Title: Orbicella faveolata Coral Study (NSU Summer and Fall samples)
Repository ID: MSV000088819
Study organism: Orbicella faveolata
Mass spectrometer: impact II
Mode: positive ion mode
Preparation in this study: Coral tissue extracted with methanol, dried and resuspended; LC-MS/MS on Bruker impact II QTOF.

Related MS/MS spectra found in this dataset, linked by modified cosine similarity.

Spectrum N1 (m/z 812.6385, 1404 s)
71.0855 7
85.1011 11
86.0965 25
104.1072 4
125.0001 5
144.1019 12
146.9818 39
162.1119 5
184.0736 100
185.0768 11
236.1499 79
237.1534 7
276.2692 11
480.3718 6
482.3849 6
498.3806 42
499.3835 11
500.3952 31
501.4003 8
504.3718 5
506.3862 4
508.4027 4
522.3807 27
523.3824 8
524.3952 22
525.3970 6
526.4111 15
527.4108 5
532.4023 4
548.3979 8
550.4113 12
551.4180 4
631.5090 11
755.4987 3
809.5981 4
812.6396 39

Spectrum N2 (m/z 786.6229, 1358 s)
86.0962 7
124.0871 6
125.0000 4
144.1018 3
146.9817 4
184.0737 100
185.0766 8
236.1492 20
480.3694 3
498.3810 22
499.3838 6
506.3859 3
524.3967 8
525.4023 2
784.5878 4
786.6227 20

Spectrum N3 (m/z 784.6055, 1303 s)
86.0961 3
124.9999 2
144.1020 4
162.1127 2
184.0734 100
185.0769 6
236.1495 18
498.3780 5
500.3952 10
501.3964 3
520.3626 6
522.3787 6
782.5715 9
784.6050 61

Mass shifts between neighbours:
N3 to N2: +2.0175, +H2
N3 to N1: +28.0330, +C2H4

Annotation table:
N3: Fragments are those of a DGTS or DGTA betaine lipid. Mass fits DGTS 38:6, C48H81NO7, as [M+H]+.
N2: Fragments are those of a DGTS or DGTA betaine lipid. Mass fits DGTS 38:5, C48H83NO7, as [M+H]+.
N1: Lipid: DGTS 40:6 (C50H85NO7, [M+H]+).
